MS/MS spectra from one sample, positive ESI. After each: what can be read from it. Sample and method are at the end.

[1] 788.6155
184.0731;0.23 (C5H15NO4P+),
255.0547;0.02,
271.0495;0.04,
289.0622;0.02,
338.2216;0.02,
338.3390;0.01,
479.3046;0.02,
491.3418;0.10,
507.3364;0.03,
603.5325;0.01,
637.5571;0.02,
731.5908;0.02,
743.6210;0.33,
761.6296;0.09,
761.7534;0.02,
778.6564;0.35,
778.7513;0.02,
788.6130;1.00 (C44H87NO8P+ (precursor))
Assignment: Fragments are those of a phosphatidylcholine. Mass fits PC 36:1, C44H86NO8P, as [M+H]+. It comes off at 9.9 min.

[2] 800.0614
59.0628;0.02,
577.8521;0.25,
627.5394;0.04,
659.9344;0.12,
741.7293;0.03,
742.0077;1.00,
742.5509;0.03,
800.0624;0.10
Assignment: Unknown. It comes off at 10.0 min.

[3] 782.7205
184.0755;0.04,
239.2386;0.01,
481.4319;0.01,
495.4384;0.06,
509.4569;0.40 (C32H61O4+),
523.4716;0.31 (C33H63O4+),
537.4880;0.32 (C34H65O4+),
551.5024;0.05 (C35H67O4+),
565.5123;0.02,
599.5015;0.02,
723.4698;0.01,
747.7902;0.01,
782.7212;1.00 (C48H96NO6+ (precursor))
Assignment: Lipid: TG 45:0 (C48H92O6, [M+NH4]+). It comes off at 10.1 min.

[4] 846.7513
261.2220;0.01,
263.2356;0.01,
313.2729;0.01,
523.4731;0.02 (C33H63O4+),
547.4717;0.08 (C35H63O4+),
549.4861;0.16 (C35H65O4+),
551.5017;0.06 (C35H67O4+),
573.4852;0.27,
575.5025;0.21 (C37H67O4+),
577.5182;0.01 (C37H69O4+),
601.5178;0.05 (C39H69O4+),
603.5354;0.01,
788.6200;0.01,
811.7141;0.01 (C53H95O5+ loss of H2O + NH3),
829.7264;0.05 (C53H97O6+ loss of NH3),
846.7531;1.00 (C53H100NO6+ (precursor))
Assignment: Level 3: TG 50:3 | C53H96O6 | [M+NH4]+. It comes off at 10.2 min.

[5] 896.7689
239.2369;0.02,
293.2269;0.03 (C22H29+),
311.2375;0.05 (C22H31O+),
313.2741;0.03 (C19H37O3+),
551.5013;0.64 (C35H67O4+),
623.5013;0.32 (C41H67O4+),
877.7275;0.02,
879.7426;0.10 (C57H99O6+ loss of NH3),
893.9048;0.02,
896.7668;1.00 (C57H102NO6+ (precursor))
Assignment: [M+NH4]+ of TG 54:6, C57H98O6 (rule-based lipid annotation). It comes off at 10.2 min.

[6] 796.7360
495.4431;0.05 (C31H59O4+),
523.4729;0.73 (C33H63O4+),
537.4890;0.04 (C34H65O4+),
551.5038;0.40 (C35H67O4+),
579.5356;0.03,
796.7404;1.00 (C49H98NO6+ (precursor))
Assignment: Level 3: TG 46:0 | C49H94O6 | [M+NH4]+. Sum composition; the individual chains are not resolved. It comes off at 10.3 min.

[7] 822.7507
521.4592;0.01,
523.4734;0.17 (C33H63O4+),
549.4888;0.45 (C35H65O4+),
551.5040;0.24 (C35H67O4+),
577.5193;0.14 (C37H69O4+),
796.7406;0.05 (C49H98NO6+ loss of C2H2),
801.6965;0.15,
805.7280;0.01,
822.7554;1.00 (C51H100NO6+ (precursor))
Assignment: Level 3: TG 48:1 | C51H96O6 | [M+NH4]+. It comes off at 10.3 min.

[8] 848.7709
547.4713;0.01,
549.4868;0.16 (C35H65O4+),
551.5027;0.17 (C35H67O4+),
575.5023;0.38 (C37H67O4+),
577.5166;0.12 (C37H69O4+),
603.5331;0.03 (C39H71O4+),
827.7101;0.32,
831.7419;0.01,
848.7675;1.00 (C53H102NO6+ (precursor))
Assignment: triacylglycerol; TG 50:2; C53H98O6; [M+NH4]+. It comes off at 10.3 min.

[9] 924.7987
293.2276;0.02,
311.2384;0.03 (C22H31O+),
313.2740;0.01,
341.3061;0.01,
579.5352;0.47 (C37H71O4+),
623.5045;0.12 (C41H67O4+),
651.5361;0.10 (C43H71O4+),
907.7767;0.07 (C59H103O6+ loss of NH3),
921.8459;0.01,
924.8007;1.00 (C59H106NO6+ (precursor))
Assignment: triacylglycerol; TG 56:6; C59H102O6; [M+NH4]+. It comes off at 10.5 min.

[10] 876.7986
551.5042;0.03 (C35H67O4+),
575.5034;0.12 (C37H67O4+),
577.5181;0.51 (C37H69O4+),
579.5336;0.10 (C37H71O4+),
603.5346;0.34 (C39H71O4+),
605.5493;0.03 (C39H73O4+),
855.7408;0.03,
859.7756;0.02 (C55H103O6+ loss of NH3),
865.7900;0.02,
874.0081;0.01,
876.8002;1.00 (C55H106NO6+ (precursor))
Assignment: [M+NH4]+ of TG 52:2, C55H102O6 (rule-based lipid annotation). It comes off at 10.6 min.

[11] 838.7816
301.1426;0.01,
369.2536;0.02,
369.3530;0.09 (C27H45+),
537.4862;0.08 (C34H65O4+),
551.5028;0.44 (C35H67O4+),
565.5189;0.21 (C36H69O4+),
579.5317;0.28,
593.5480;0.03 (C38H73O4+),
653.5416;0.04,
761.4999;0.02,
773.5298;0.01,
791.5679;0.01,
838.7831;1.00 (C52H104NO6+ (precursor))
Assignment: [M+NH4]+ of TG 49:0, C52H100O6 (rule-based lipid annotation). It comes off at 10.6 min.

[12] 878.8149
551.5025;0.03 (C35H67O4+),
577.5186;0.39 (C37H69O4+),
579.5339;0.37 (C37H71O4+),
605.5502;0.34 (C39H73O4+),
607.5661;0.01,
857.7593;0.05,
861.7886;0.01,
876.0138;0.01,
878.8160;1.00 (C55H108NO6+ (precursor))
Assignment: [M+NH4]+ of TG 52:1, C55H104O6 (rule-based lipid annotation). Sum composition; the individual chains are not resolved. It comes off at 10.8 min.

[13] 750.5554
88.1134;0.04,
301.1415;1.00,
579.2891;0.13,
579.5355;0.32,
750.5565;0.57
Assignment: No confident match or formula. It comes off at 10.9 min.

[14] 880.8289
369.2612;0.01,
369.3527;0.13 (C27H45+),
551.5026;0.03 (C35H67O4+),
579.5342;0.59 (C37H71O4+),
593.5523;0.07 (C38H73O4+),
607.5658;0.27 (C39H75O4+),
635.5951;0.02,
880.8339;1.00 (C55H110NO6+ (precursor))
Assignment: triacylglycerol; TG 52:0; C55H106O6; [M+NH4]+. It comes off at 11.0 min.

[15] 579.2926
301.1413;1.00 (C16H22NaO4+),
413.2673;0.16,
579.2902;0.14 (C32H44NaO8+ (precursor))
Assignment: The ion is C32H44NaO8+. It comes off at 12.5 min.

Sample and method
Sample: method: QTOF positive mode; run type: pooled QC
Dataset: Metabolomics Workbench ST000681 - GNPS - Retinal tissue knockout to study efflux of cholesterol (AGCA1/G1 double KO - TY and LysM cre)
